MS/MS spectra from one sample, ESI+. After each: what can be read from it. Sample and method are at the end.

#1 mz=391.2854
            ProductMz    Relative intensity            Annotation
             355.2635                 100.0 C24H35O2+ (2 H2O lost)
             373.2750                  99.1 C24H37O3+ (H2O lost)
             309.2603                  94.0 C23H33+ (CH6O4 lost)
             145.1030                  36.9             C11H13+
             337.2547                  33.4 C24H33O+ (3 H2O lost)
             391.2850                  25.9 C24H39O4+ precursor
             310.2635                  24.1
             356.2648                  23.8
             374.2799                  21.5
             147.1191                  17.4             C11H15+
             159.1181                  17.2             C12H15+
             133.1019                  13.4             C10H13+
             149.1338                  12.7             C11H17+
             357.2794                  12.2
             239.1821                  11.4
             199.1482                  11.3 C15H19+ (C9H20O4 lost)
             215.1826                  10.8 C16H23+ (C8H16O4 lost)
             245.1525                  10.3 C16H21O2+ (C8H18O2 lost)
             119.0857                   9.1              C9H11+
             327.2745                   8.8
             213.1662                   8.0 C16H21+ (C8H18O4 lost)
             161.1337                   7.6             C12H17+
             319.2414                   7.6 C24H31+ (H8O4 lost)
             201.1652                   7.5 C15H21+ (C9H18O4 lost)
             389.2680                   7.2
             173.1323                   6.7             C13H17+
             255.1754                   6.6
             211.1493                   6.5
             273.1832                   6.3
             259.1713                   6.2 C17H23O2+ (C7H16O2 lost)
             355.2258                   6.2
             146.1087                   6.0
             293.2276                   6.0
             131.0846                   5.9             C10H11+
             251.1836                   5.8
             200.1517                   5.7
Formula C24H38O4, ion [M+H]+. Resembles 12-Ketolithocholic acid (CC(CCC(=O)O)C1CCC2C3CCC4CC(O)CCC4(C)C3CC(=O)C12C) but not peak for peak; possibly an isomer. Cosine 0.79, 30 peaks. RT 378 s.

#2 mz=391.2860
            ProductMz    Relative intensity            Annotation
             355.2643                 100.0 C24H35O2+ (2 H2O lost)
             373.2760                  87.1 C24H37O3+ (H2O lost)
             389.2709                  65.2
             391.2828                  45.1 C24H39O4+ precursor
             327.2700                  32.1 C23H35O+ (CH2O2 + H2O lost)
             353.2489                  26.1
             356.2711                  20.7
             374.2799                  20.1
             213.1629                  17.2 C16H21+ (C8H18O4 lost)
             337.2538                  17.0 C24H33O+ (3 H2O lost)
             309.2620                  15.6 C23H33+ (CH6O4 lost)
             371.2601                  15.0
             147.1176                  14.9             C11H15+
             161.1351                  13.2             C12H17+
             133.1025                  12.8             C10H13+
             159.1167                  10.9             C12H15+
             145.1003                  10.6             C11H13+
             229.1611                  10.6 C16H21O+ (C8H18O3 lost)
             372.2581                  10.2
             245.1540                   9.2 C16H21O2+ (C8H18O2 lost)
             247.1652                   8.9
             215.1782                   8.5 C16H23+ (C8H16O4 lost)
             275.2014                   8.5 C18H27O2+ (C6H12O2 lost)
             107.0872                   8.5              C8H11+
             177.1278                   8.2            C12H17O+
             201.1655                   8.2 C15H21+ (C9H18O4 lost)
             335.2377                   8.1
             211.1457                   7.5
             135.1163                   7.2             C10H15+
             235.1741                   7.2
             233.1588                   7.1
             146.1078                   6.9
             257.1934                   6.5 C18H25O+ (C6H14O3 lost)
             195.1405                   6.4 C12H19O2+ (C12H20O2 lost)
             227.1804                   6.3 C17H23+ (C7H16O4 lost)
             187.1478                   6.2             C14H19+
Composition C24H39O4+; not identified further. RT 362 s.

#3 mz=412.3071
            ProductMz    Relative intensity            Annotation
             119.0859                 100.0              C9H11+
             412.3080                  82.0 C23H42NO5+ precursor
             135.0807                  19.8             C9H11O+
             121.1022                   9.0              C9H13+
             191.1816                   7.2             C14H23+
             357.2767                   5.7
             109.1013                   4.8              C8H13+
             135.1154                   4.7
             395.2989                   4.4
             144.1031                   4.2           C7H14NO2+
             120.0874                   4.1
Composition C23H42NO5+; not identified further. RT 391 s.

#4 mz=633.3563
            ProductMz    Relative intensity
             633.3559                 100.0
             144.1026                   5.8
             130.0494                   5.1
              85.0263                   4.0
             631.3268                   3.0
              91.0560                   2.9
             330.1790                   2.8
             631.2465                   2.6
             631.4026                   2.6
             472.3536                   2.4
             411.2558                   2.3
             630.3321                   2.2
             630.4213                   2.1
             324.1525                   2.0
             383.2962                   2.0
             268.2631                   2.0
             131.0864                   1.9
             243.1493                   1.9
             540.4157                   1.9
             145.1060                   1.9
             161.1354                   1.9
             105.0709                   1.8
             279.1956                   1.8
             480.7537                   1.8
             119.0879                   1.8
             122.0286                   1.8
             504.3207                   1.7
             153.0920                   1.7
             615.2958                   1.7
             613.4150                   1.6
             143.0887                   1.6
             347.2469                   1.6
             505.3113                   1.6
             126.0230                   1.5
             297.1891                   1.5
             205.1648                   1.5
No confident match or formula. RT 395 s.

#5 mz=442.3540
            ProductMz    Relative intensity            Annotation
             442.3538                 100.0 C25H48NO5+ precursor
              85.0283                  12.7             C4H5O2+
             369.2836                   6.7
             440.3361                   4.6
             387.2942                   2.8
             388.2953                   2.6
             144.1023                   2.6           C7H14NO2+
             370.2840                   2.5
             130.0511                   2.4            C5H8NO3+
             245.2251                   2.1
             144.0885                   1.8
             151.1152                   1.7
              86.0318                   1.6
              81.0692                   1.6               C6H9+
             109.1026                   1.6              C8H13+
             371.2580                   1.6
             169.1048                   1.5
             317.2115                   1.4
             440.2592                   1.4
             133.1035                   1.4             C10H13+
             176.1532                   1.4
             161.1354                   1.3
             263.2428                   1.3
             440.2081                   1.3
             189.1731                   1.3
             198.0728                   1.3
             174.9790                   1.2
             405.2622                   1.2
             135.1115                   1.1
             107.0867                   1.1              C8H11+
              88.0265                   1.0
             279.1375                   1.0
             366.2661                   1.0
             376.7050                   1.0
             415.2246                   1.0
             436.5073                   1.0
acylcarnitine; CAR 18:1;O; C25H47NO5; [M+H]+. RT 371 s.

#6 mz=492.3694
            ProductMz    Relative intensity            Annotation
             492.3708                 100.0 C29H50NO5+ precursor
             474.3592                  54.9 C29H48NO4+ (H2O lost)
             456.3534                  47.6 C29H46NO3+ (2 H2O lost)
             490.2973                  22.8
             100.0749                  20.8            C5H10NO+
             457.3564                  20.4
             489.4024                  18.6
             339.2698                  11.8
             184.0753                  10.3           C12H10NO+
             490.3559                   9.6
             476.3126                   8.7
             475.3527                   8.5
             474.3174                   8.1
             357.2799                   8.0 C24H37O2+ (C5H13NO3 lost)
             118.0893                   7.7
             161.0992                   7.7
             290.2143                   7.7          C18H28NO2+
             489.2919                   7.3
             137.0991                   7.1
             177.1355                   7.1
             179.1443                   7.1            C12H19O+
             321.2580                   6.8
             277.2183                   6.7           C18H29O2+
             489.2513                   6.7
             160.1297                   6.6
             165.0891                   6.6
             489.3521                   6.4
             221.1529                   6.3           C14H21O2+
             413.2936                   6.3
             391.2928                   6.2
             490.3962                   6.2
              82.0652                   6.0              C5H8N+
             169.1269                   6.0
             135.1175                   5.9             C10H15+
             171.1187                   5.9             C13H15+
             213.0818                   5.7
Composition C29H50NO5+; not identified further. RT 378 s.
Candidates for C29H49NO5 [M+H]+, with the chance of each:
- 0.09 COC(=O)C(C)CNC(=O)CCC(C)C1CCC2C3C(O)CC4CC(O)CCC4(C)C3CCC12C
- 0.05 CC(CCC(=O)NCCC(C)C1CCC2C3CCC4CC(O)CCC4(C)C3CC(O)C12C)C(=O)O
- 0.05 CCOC(=O)CCNC(=O)CCC(C)C1CCC2C3C(O)CC4CC(O)CCC4(C)C3CCC12C
- 0.03 CC(CCC(=O)NCCCCC(=O)O)C1CCC2C3CCC4CC(O)CCC4(C)C3CC(O)C12C (in silico)
- 0.03 CC(CCC(=O)NCCCCC(=O)O)C1CCC2C3CC(O)C4CC(O)CCC4(C)C3CCC12C (in silico)
- 0.75 other

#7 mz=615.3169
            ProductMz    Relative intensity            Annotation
             615.3153                 100.0 C33H44N4NaO6+ precursor
             313.1541                  51.0
             202.0853                  25.7
             325.1531                  22.1
             314.1564                  13.9
             490.2363                  12.0
             613.2967                   7.1
             323.1717                   4.2
             203.0926                   3.6
             311.1391                   3.3
             613.3814                   3.2
             146.0580                   3.2
             491.2373                   2.9
             326.1607                   2.9
             613.3593                   2.8
             351.1993                   2.2
             312.1436                   2.1
              86.0933                   2.1
             171.1181                   2.1             C13H15+
C33H44N4NaO6+; most likely C33H44N4O6 as [M+Na]+. No structure assigned. RT 358 s.
Candidates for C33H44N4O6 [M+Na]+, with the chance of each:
- 0.27 CCC1=C(C)C(Cc2[nH]c(Cc3[nH]c(CC4NC(=O)C(CC)=C4C)c(C)c3CCC(=O)O)c(CCC(=O)O)c2C)NC1=O
- 0.26 Urobilinogen, CCC1=C(C)C(Cc2[nH]c(Cc3[nH]c(CC4NC(=O)C(C)=C4CC)c(C)c3CCC(=O)O)c(CCC(=O)O)c2C)NC1=O
- 0.47 other

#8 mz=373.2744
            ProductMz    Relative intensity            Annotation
             355.2664                 100.0 C24H35O2+ (H2O lost)
             373.2742                  58.9 C24H37O3+ precursor
             357.2813                  39.9
             371.2982                  12.0
             356.2673                  11.5
             207.1430                  11.2
             145.1000                  11.0
             161.1352                  10.8             C12H17+
             159.1163                   9.9             C12H15+
             227.1838                   9.9
             313.2183                   9.5 C21H29O2+ (C3H8O lost)
             371.2600                   9.5
             133.1035                   9.3             C10H13+
             259.1732                   9.3 C17H23O2+ (C7H14O lost)
             119.0907                   8.9
             147.1141                   8.9
             247.1709                   7.6 C16H23O2+ (C8H14O lost)
             185.1362                   7.0
             193.1329                   6.8
             201.1505                   6.7 C11H21O3+ (C13H16 lost)
             254.2036                   6.3
             215.1827                   6.2 C16H23+ (C8H14O3 lost)
             335.2295                   6.2
             336.2636                   6.1
             261.1895                   6.0 C17H25O2+ (C7H12O lost)
             157.1042                   5.9
             199.1487                   5.9 C15H19+ (C9H18O3 lost)
             241.1936                   5.9 C18H25+ (C6H12O3 lost)
             115.0559                   5.8               C9H7+
             135.1153                   5.5
             231.1408                   5.5 C15H19O2+ (C9H18O lost)
              85.0291                   5.4             C4H5O2+
             293.2440                   5.4
             144.0913                   5.3
             171.1114                   5.3
             353.2536                   5.3
Composition C24H37O3+; not identified further. RT 392 s.

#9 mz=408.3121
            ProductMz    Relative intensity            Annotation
             355.2672                 100.0 C24H35O2+ (2 H2O + NH3 lost)
             391.2878                  80.9 C24H39O4+ (NH3 lost)
             309.2610                  30.8 C23H33+ (CH9NO4 lost)
             371.2501                  28.2
             356.2727                  27.2
             408.3084                  26.5 C24H42NO4+ precursor
             373.2739                  20.3 C24H37O3+ (H2O + NH3 lost)
             392.2830                  20.0 C23H38NO4+ (CH4 lost)
             133.1069                  19.1
             121.1017                  16.2              C9H13+
             337.2593                  16.2
             209.1920                  15.3 C14H25O+ (C10H17NO3 lost)
             278.2247                  15.3
             406.2976                  15.0
             145.0896                  14.8
             373.2325                  14.3
             357.2752                  13.8
             191.1774                  13.4
             310.2584                  12.9
              95.0879                  12.2              C7H11+
             374.2818                  12.2
             390.2076                  12.2
             149.1347                  11.7             C11H17+
             360.1903                  11.5
             213.1491                  11.2 C12H21O3+ (C12H21NO lost)
             275.1987                  11.2
             297.2151                  11.2
             201.1615                  11.0
             135.0793                  10.7             C9H11O+
             313.2132                  10.7
             388.2632                  10.7
             126.0234                  10.5
             361.1881                  10.5
             390.2798                  10.3
             135.1216                  10.0
             389.2649                  10.0
Composition C24H42NO4+; not identified further. RT 388 s.

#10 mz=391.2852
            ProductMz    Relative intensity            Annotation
             373.2743                 100.0 C24H37O3+ (H2O lost)
             355.2661                  83.8 C24H35O2+ (2 H2O lost)
             389.2690                  83.3
             391.2861                  66.7 C24H39O4+ precursor
             353.2492                  25.3
             356.2928                  23.0
             371.2589                  23.0
             159.1167                  20.3             C12H15+
             145.1026                  18.8             C11H13+
             133.1021                  18.6             C10H13+
             337.2550                  18.4 C24H33O+ (3 H2O lost)
             327.2735                  18.1 C23H35O+ (CH2O2 + H2O lost)
             335.2387                  16.2
             119.0879                  15.8              C9H11+
             173.1332                  15.5             C13H17+
             374.2734                  15.5
             147.1196                  14.8             C11H15+
             309.2521                  12.5
             195.1414                  12.4 C12H19O2+ (C12H20O2 lost)
             187.1485                  12.2             C14H19+
             247.1734                  10.7 C16H23O2+ (C8H16O2 lost)
             161.1350                  10.2             C12H17+
             221.1556                  10.1 C14H21O2+ (C10H18O2 lost)
             131.0878                   9.8             C10H11+
             275.2081                   9.8
             175.1518                   9.1
             155.0889                   8.7
              95.0882                   8.6
             149.1286                   8.6
             374.3037                   8.4
             239.1802                   8.3
             279.2244                   8.2
             121.0680                   8.0
             233.1576                   8.0 C15H21O2+ (C9H18O2 lost)
             186.1382                   7.8
             255.2088                   7.8
Composition C24H39O4+; not identified further. RT 365 s.

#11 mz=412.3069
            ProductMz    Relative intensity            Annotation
             412.3083                 100.0 C23H42NO5+ precursor
             119.0861                  53.4              C9H11+
             135.0825                  19.5             C9H11O+
             191.1806                   9.7             C14H23+
             209.1900                   4.7            C14H25O+
             121.0984                   4.6
              85.0269                   4.3
             123.1159                   3.9              C9H15+
             281.1371                   3.5
             397.3095                   3.2
             145.0498                   2.8             C6H9O4+
             147.0652                   2.6            C6H11O4+
             410.2971                   2.5
             107.0871                   2.4              C8H11+
             357.2731                   2.3
             120.0873                   2.3
Composition C23H42NO5+; not identified further. RT 390 s.

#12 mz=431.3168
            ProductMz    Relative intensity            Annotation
             431.3185                 100.0 C27H43O4+ precursor
             413.3061                  67.1 C27H41O3+ (H2O lost)
             133.0656                  42.3              C9H9O+
             395.2939                  31.3 C27H39O2+ (2 H2O lost)
             414.3074                  24.1
             337.2529                  19.0 C24H33O+ (C3H10O3 lost)
             429.3005                  17.8
             137.0446                  17.6
             109.0991                  12.4
             297.1339                  12.1
             271.2114                  10.4
             210.1402                  10.3
             133.0452                  10.2
             173.1345                   9.6             C13H17+
             123.1174                   9.4              C9H15+
             412.3001                   9.4
             169.1004                   9.2             C13H13+
             338.2622                   8.5
             245.1541                   8.0 C16H21O2+ (C11H22O2 lost)
             134.0708                   7.9
             159.1169                   7.9             C12H15+
             411.2863                   7.9
             133.1026                   7.5             C10H13+
             397.3137                   7.3
             213.1666                   7.0             C16H21+
             415.2776                   6.6
             416.3422                   6.6
             416.3157                   6.5
             213.1329                   6.1
             131.0880                   5.9             C10H11+
             197.1257                   5.8
             145.1025                   5.5             C11H13+
             161.1024                   5.5
             165.0918                   5.5           C10H13O2+
             165.1292                   5.5            C11H17O+
             243.1426                   5.5
Composition C27H43O4+; not identified further. RT 368 s.

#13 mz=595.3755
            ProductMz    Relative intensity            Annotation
             188.0724                 100.0          C11H10NO2+
             559.3526                 100.0 C35H47N2O4+ (2 H2O lost)
             337.2561                  87.4            C24H33O+
             541.3413                  85.6 C35H45N2O3+ (3 H2O lost)
             595.3710                  68.1
             205.0989                  60.9         C11H13N2O2+
             577.3661                  51.2
             542.3494                  38.6 C32H48NO6+ (C3H3N lost)
             560.3575                  27.4
             319.2431                  26.2
             338.2588                  23.8
             320.2469                  19.6          C16H34NO5+
             578.3638                  18.2
             173.1350                  15.2
             592.3656                  13.9
             227.1432                  13.6            C16H19O+
             209.1302                  13.3         C11H17N2O2+
             211.1499                  12.6             C16H19+
             593.3647                  12.2
             293.2318                  11.8           C15H33O5+
             146.0587                  11.7
             295.2420                  11.7
             119.0874                  11.5              C9H11+
             496.3294                  11.2
             159.0909                  10.9           C10H11N2+
             180.1050                  10.4
             120.0831                  10.2
             189.0751                   9.9
             228.1411                   9.9
             245.1946                   9.9
             303.1687                   9.7
             183.1188                   9.6
             577.2672                   9.4
             181.1056                   9.2
             206.1026                   9.2
             495.3443                   9.1
Level 3: C35H50N2O6 | [M+H]+ | Trp-CA or isomer | C12C(O)CC3CC(O)CCC3(C)C1CC(O)C1(C)C(C(C)CCC(=O)NC(Cc3c[nH]c4ccccc34)C(=O)O)CCC21 The isomer Trp-bMCA (CC(CCC(=O)NC(Cc1c[nH]c2ccccc12)C(=O)O)C1CCC2C3C(O)C(O)C4CC(O)CCC4(C)C3CCC12C) fits about as well. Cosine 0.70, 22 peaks. RT 370 s.

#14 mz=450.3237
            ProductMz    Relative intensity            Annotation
             414.3029                 100.0 C26H40NO3+ (2 H2O lost)
             415.3119                  48.5
             432.3101                  46.9 C26H42NO4+ (H2O lost)
             339.2728                  32.6 C24H35O+ (C2H9NO4 lost)
             271.2008                  19.1
             217.1426                  17.6           C11H21O4+
             448.2648                  17.6
             213.1635                  17.1             C16H21+
             413.2619                  16.8
             321.2626                  16.1
             305.2521                  15.8 C20H33O2+ (C6H11NO3 lost)
             233.0618                  15.6
             247.1742                  15.3
             121.1013                  15.1              C9H13+
             159.1139                  14.0
              81.0688                  13.8               C6H9+
             297.2567                  13.5 C22H33+ (C4H11NO5 lost)
             145.0998                  13.3
             243.1456                  13.0
             416.3003                  13.0
             415.2451                  12.0
             241.1919                  11.7
             349.2483                  11.7
             430.3112                  11.7
             217.1622                  11.5            C15H21O+
             323.2536                  10.7
             436.2587                  10.7
             211.1501                  10.2             C16H19+
             183.1155                   9.9
             304.1903                   9.9 C18H26NO3+ (C8H18O2 lost)
             185.1302                   9.7
             255.2195                   9.7
             298.1434                   9.7
             431.2325                   9.7
             348.1006                   9.4
             201.1618                   9.2
[M+H]+ of C26H43NO5: glycodeoxycholic acid, CC(CCC(=O)NCC(=O)O)C1CCC2C3CCC4CC(O)CCC4(C)C3CC(O)C12C, or an isomer much like it. RT 362 s.
Candidates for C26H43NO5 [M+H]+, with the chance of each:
- 0.46 glycodeoxycholic acid, CC(CCC(=O)NCC(=O)O)C1CCC2C3CCC4CC(O)CCC4(C)C3CC(O)C12C
- 0.07 Glycoursodeoxycholic acid, CC(CCC(=O)NCC(=O)O)C1CCC2C3C(O)CC4CC(O)CCC4(C)C3CCC12C
- 0.06 Glycohyodeoxycholic acid, CC(CCC(=O)NCC(=O)O)C1CCC2C3CC(O)C4CC(O)CCC4(C)C3CCC12C
- 0.04 CC(CCC(=O)NCC(=O)O)C1CCC2C3C(O)CC4CCCCC4(C)C3CC(O)C12C (in silico)
- 0.37 other

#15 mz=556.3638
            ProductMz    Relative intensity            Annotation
             502.3362                 100.0 C33H44NO3+ (3 H2O lost)
             520.3426                  79.4 C33H46NO4+ (2 H2O lost)
             166.0900                  79.0
             120.0810                  57.5             C8H10N+
             556.3628                  56.8 C33H50NO6+ precursor
             538.3544                  45.7 C33H48NO5+ (H2O lost)
             337.2563                  40.8
             521.3457                  34.1
             338.2544                  28.0          C16H36NO6+
             503.3387                  25.6
             319.2438                  21.0             C24H31+
             213.1635                  17.0             C16H21+
             248.1294                  15.5          C14H18NO3+
             504.3423                  15.1
             522.3524                  14.4
             539.3564                  14.4
             227.1493                  14.0
             121.1032                  13.7              C9H13+
             209.1308                  13.0
             227.1850                  12.2
             255.1776                  11.6            C18H23O+
             277.1901                  11.5
             553.3173                  11.3
             520.2928                  10.8
             225.1677                  10.2             C17H21+
             540.3333                  10.0 C32H46NO6+ (CH4 lost)
              95.0838                   9.3
             355.2726                   9.3
             553.3494                   9.3
             554.3383                   8.9
             157.1057                   8.8
             184.0804                   8.6           C5H14NO6+
             195.1202                   8.6             C15H15+
             287.1390                   8.5
             553.4143                   8.2
             119.0854                   8.0              C9H11+
[M+H]+ of C33H49NO6: Phe-CA, CC(CCC(=O)NC(Cc1ccccc1)C(=O)O)C1CCC2C3C(O)CC4CC(O)CCC4(C)C3CC(O)C12C, or an isomer much like it. RT 377 s.
Candidates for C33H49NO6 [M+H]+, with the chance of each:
- 0.42 Phe-CA, CC(CCC(=O)NC(Cc1ccccc1)C(=O)O)C1CCC2C3C(O)CC4CC(O)CCC4(C)C3CC(O)C12C
- 0.58 other

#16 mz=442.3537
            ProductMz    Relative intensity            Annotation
             442.3547                 100.0 C25H48NO5+ precursor
              85.0283                  12.7             C4H5O2+
             440.3283                   3.8
             387.2868                   2.8
             144.1010                   2.7           C7H14NO2+
             119.0866                   2.6              C9H11+
              97.1027                   2.3              C7H13+
             123.1181                   2.2              C9H15+
              95.0852                   2.0              C7H11+
             369.2750                   1.8
             171.1179                   1.6             C13H15+
             109.1008                   1.5              C8H13+
              83.0835                   1.5
             151.1407                   1.5
             207.1396                   1.5           C13H19O2+
             440.2066                   1.4
             361.2778                   1.4 C23H37O3+ (C2H11NO2 lost)
             107.0486                   1.3              C7H7O+
             133.1013                   1.3             C10H13+
             347.2510                   1.3
             425.3020                   1.2
              79.0553                   1.2               C6H7+
             157.1021                   1.2             C12H13+
             216.1183                   1.2
             231.1364                   1.2
             269.1829                   1.2
             151.1147                   1.1
             303.1959                   1.1
             426.3182                   1.1
              81.0714                   1.1               C6H9+
             179.1449                   1.1            C12H19O+
             181.1612                   1.1            C12H21O+
             217.1880                   1.1
             132.0121                   1.1
             335.2263                   1.1
             305.1875                   1.0
Fragments are those of a acylcarnitine. Mass fits CAR 18:1;O, C25H47NO5, as [M+H]+. RT 373 s.

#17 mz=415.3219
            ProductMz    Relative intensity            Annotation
             415.3245                 100.0 C27H43O3+ precursor
             397.3120                  76.1 C27H41O2+ (H2O lost)
             413.2718                  58.6
             413.3015                  39.5
             357.2824                  24.0 C24H37O2+ (C3H6O lost)
             133.1014                  21.2             C10H13+
             395.2993                  19.7
             213.1622                  17.7
             398.3235                  17.3
             145.1009                  17.1             C11H13+
             159.1181                  15.5             C12H15+
             175.1494                  12.6             C13H19+
             105.0709                  12.3               C8H9+
             161.1363                  12.3
             373.2707                  11.8
             107.0864                  10.8              C8H11+
             355.2623                  10.8 C24H35O2+ (C3H8O lost)
             399.3253                   9.7
             135.1210                   9.4
             173.1329                   9.1             C13H17+
             237.1906                   9.1
             227.1842                   8.9
             337.2489                   8.9
             119.0840                   8.7
             207.1404                   8.7           C13H19O2+
             195.1363                   8.6
             151.0853                   8.2
              93.0689                   7.6               C7H9+
             233.1512                   7.6
             187.1443                   7.4
             400.3085                   7.4
             301.2178                   7.2 C20H29O2+ (C7H14O lost)
             131.0864                   7.1             C10H11+
             160.1224                   6.9
             393.1589                   6.6
             399.1531                   6.6
Composition C27H43O3+; not identified further. Likely class: Steroids and steroid derivatives. RT 361 s.

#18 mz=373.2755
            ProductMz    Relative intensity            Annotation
             355.2628                 100.0 C24H35O2+ (H2O lost)
             373.2775                  60.5 C24H37O3+ precursor
             357.2823                  43.3
             356.2713                  22.3
             145.1012                  22.2             C11H13+
             163.1528                  13.9
             121.1065                  10.8
             353.2452                  10.2
             147.1147                  10.0
             131.0906                   9.6
             119.0881                   9.4              C9H11+
             133.1050                   8.7
             139.1101                   8.5
             159.1149                   8.5
             195.1408                   8.4 C12H19O2+ (C12H18O lost)
             169.1244                   7.9           C10H17O2+
             261.1810                   7.9
             371.2962                   7.6
             201.1647                   7.2 C15H21+ (C9H16O3 lost)
             358.2812                   7.0
             245.1574                   6.9 C16H21O2+ (C8H16O lost)
             336.2548                   6.7
             109.1018                   6.3              C8H13+
             185.1371                   6.3
              79.0504                   6.0
             213.1673                   5.8 C16H21+ (C8H16O3 lost)
              81.0320                   5.7
              93.1199                   5.7
             103.0121                   5.7
             227.1711                   5.7
              99.0805                   5.5             C6H11O+
             198.1377                   5.5
             247.1701                   5.5 C16H23O2+ (C8H14O lost)
             241.2007                   5.4
             145.0651                   5.2             C10H9O+
             124.1125                   5.1
Composition C24H37O3+; not identified further. Likely class: Steroids and steroid derivatives. RT 391 s.

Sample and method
Organism: Mus musculus
Acquired on: maXis
Preparation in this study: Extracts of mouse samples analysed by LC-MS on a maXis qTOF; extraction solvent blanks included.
This injection: genotype: Rag1 knockout; model: MUP-uPA
Data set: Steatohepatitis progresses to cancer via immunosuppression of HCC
Tags: HCC, NAFLD, NASH
